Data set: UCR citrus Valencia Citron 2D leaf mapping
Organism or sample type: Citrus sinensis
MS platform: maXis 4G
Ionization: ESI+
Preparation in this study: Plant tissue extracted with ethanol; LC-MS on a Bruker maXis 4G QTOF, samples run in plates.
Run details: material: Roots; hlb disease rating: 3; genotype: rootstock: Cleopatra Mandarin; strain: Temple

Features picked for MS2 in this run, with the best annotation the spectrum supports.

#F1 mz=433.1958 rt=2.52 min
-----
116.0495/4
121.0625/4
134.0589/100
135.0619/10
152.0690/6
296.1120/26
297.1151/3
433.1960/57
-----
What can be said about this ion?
Ion C22H29N2O7+, likely [M+H]+ of C22H28N2O7; structure open.
Fragment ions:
- 116.0495: C8H6N+
- 134.0589: C8H8NO+
- 152.0690: C8H10NO2+
- 296.1120: C14H18NO6+ (C8H11NO lost)
- 433.1960: C22H29N2O7+ (precursor)
Structure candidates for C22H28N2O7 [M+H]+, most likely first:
- CNc1ccccc1C(=O)OCC1OC(Oc2ccc(CCN)cc2)C(O)C(O)C1O (in silico), p=0.19
- other, p=0.81

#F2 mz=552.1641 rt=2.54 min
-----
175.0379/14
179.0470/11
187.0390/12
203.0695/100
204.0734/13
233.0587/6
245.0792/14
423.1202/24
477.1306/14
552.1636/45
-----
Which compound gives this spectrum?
Ion C24H30N3O10S+, likely [M+H]+ of C24H29N3O10S; structure open. Likely class: Carboxylic acids and derivatives.
Fragment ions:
- 175.0379: C10H7O3+
- 187.0390: C6H9N3O2S+•
- 203.0695: C12H11O3+
- 423.1202: C19H23N2O7S+ (C5H7NO3 lost)
- 477.1306: C22H25N2O8S+ (C2H5NO2 lost)
- 552.1636: C24H30N3O10S+ (precursor)
Structure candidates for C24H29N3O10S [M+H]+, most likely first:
- CC1(C)Oc2ccc3ccc(=O)oc3c2C(SCC(NC(=O)CCC(N)C(=O)O)C(=O)NCC(=O)O)C1O (in silico), p=0.16
- other, p=0.84

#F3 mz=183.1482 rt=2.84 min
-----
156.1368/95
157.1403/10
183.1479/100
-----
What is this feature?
Ion C10H19N2O+, likely [M+H]+ of C10H18N2O; structure open.
Fragment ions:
- 156.1368: C9H18NO+ (HCN lost)
- 183.1479: C10H19N2O+ (precursor)

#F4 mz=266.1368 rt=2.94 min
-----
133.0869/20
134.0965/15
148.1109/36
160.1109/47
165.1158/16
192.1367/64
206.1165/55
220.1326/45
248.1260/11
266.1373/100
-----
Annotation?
Level 3: C14H19NO4 | [M+H]+ | COCC(=O)N(c1c(C)cccc1C)C(C)C(=O)O or isomer.
Fragment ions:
- 134.0965: C9H12N+ (C5H8O4 lost)
- 148.1109: C10H14N+ (C4H6O4 lost)
- 160.1109: C11H14N+ (C3H6O4 lost)
- 192.1367: C12H18NO+ (C2H2O3 lost)
- 206.1165: C12H16NO2+ (C2H4O2 lost)
- 220.1326: C13H18NO2+ (CH2O2 lost)
- 248.1260: C14H18NO3+ (H2O lost)
- 266.1373: C14H20NO4+ (precursor)

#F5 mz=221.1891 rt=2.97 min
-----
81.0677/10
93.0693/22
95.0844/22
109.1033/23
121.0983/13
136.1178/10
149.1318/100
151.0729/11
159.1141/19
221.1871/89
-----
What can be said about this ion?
The ion is C15H25O+.
Fragment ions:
- 93.0693: C7H9+ (C8H16O lost)
- 95.0844: C7H11+ (C8H14O lost)
- 149.1318: C11H17+ (C4H8O lost)
- 221.1871: C15H25O+ (precursor)

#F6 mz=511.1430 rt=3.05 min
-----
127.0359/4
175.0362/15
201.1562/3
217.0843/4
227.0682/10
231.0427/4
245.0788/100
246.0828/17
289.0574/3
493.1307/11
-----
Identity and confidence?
Ion C23H27O13+, likely [M+H]+ of C23H26O13; structure open.
Fragment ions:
- 217.0843: C13H13O3+
- 227.0682: C14H11O3+
- 245.0788: C14H13O4+
- 493.1307: C23H25O12+ (H2O lost)
Structure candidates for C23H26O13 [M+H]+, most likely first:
- CC1(C)Oc2ccc3ccc(=O)oc3c2C(O)C1OC1OC(COC(=O)CC(=O)O)C(O)C(O)C1O (in silico), p=0.14
- other, p=0.86

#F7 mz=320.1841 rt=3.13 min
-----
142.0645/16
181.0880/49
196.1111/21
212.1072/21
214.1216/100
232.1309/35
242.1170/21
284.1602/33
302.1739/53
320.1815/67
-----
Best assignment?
Ion C18H26NO4+, likely [M+H]+ of C18H25NO4; structure open.
Fragment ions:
- 142.0645: C10H8N+ (C8H18O4 lost)
- 214.1216: C14H16NO+ (C4H10O3 lost)
- 232.1309: C14H18NO2+ (C4H8O2 lost)
- 242.1170: C15H16NO2+ (C3H10O2 lost)
- 302.1739: C18H24NO3+ (H2O lost)
- 320.1815: C18H26NO4+ (precursor)

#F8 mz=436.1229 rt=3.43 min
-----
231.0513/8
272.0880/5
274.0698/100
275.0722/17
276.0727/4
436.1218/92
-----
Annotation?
Ion C20H22NO10+, likely [M+H]+ of C20H21NO10; structure open.
Fragment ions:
- 274.0698: C14H12NO5+ (C6H10O5 lost)
- 436.1218: C20H22NO10+ (precursor)

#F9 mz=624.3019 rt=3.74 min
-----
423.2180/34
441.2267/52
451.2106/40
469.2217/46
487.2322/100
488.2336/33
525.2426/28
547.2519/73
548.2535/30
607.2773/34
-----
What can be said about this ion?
The ion is C31H46NO12+.
Fragment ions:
- 423.2180: C19H35O10+
- 487.2322: C30H33NO5+•
- 525.2426: C30H37O8+ (CH9NO4 lost)
- 547.2519: C29H39O10+ (C2H7NO2 lost)

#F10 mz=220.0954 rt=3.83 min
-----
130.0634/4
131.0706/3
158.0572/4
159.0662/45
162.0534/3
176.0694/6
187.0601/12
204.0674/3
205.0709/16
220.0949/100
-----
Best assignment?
The ion is C12H14NO3+.
Fragment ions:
- 130.0634: C9H8N+ (C3H6O3 lost)
- 159.0662: C10H9NO+•
- 162.0534: C9H8NO2+ (C3H6O lost)
- 176.0694: C10H10NO2+ (C2H4O lost)
- 205.0709: C11H11NO3+•
- 220.0949: C12H14NO3+ (precursor)

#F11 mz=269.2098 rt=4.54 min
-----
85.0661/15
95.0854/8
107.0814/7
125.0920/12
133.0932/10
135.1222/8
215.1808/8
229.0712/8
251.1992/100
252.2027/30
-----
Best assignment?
The ion is C16H29O3+.
Fragment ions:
- 95.0854: C7H11+ (C9H18O3 lost)
- 251.1992: C16H27O2+ (H2O lost)
Structure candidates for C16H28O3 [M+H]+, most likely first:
- NP45, CC1(C)CCCC2(C)C1CCC(C)(O)C2CC(=O)O, p=0.19
- Pseudopyronine A, CCCCCCC1=C(O)CC(CCCCC)OC1=O, p=0.05
- other, p=0.76

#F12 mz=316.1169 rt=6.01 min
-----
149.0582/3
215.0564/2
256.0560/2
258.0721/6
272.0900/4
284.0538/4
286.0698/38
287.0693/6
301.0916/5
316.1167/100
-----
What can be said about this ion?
Ion C17H18NO5+, likely [M+H]+ of C17H17NO5; structure open.
Fragment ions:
- 149.0582: C9H9O2+ (C8H9NO3 lost)
- 272.0900: C15H14NO4+ (C2H4O lost)
- 286.0698: C15H12NO5+ (C2H6 lost)
- 301.0916: C16H15NO5+•
- 316.1167: C17H18NO5+ (precursor)
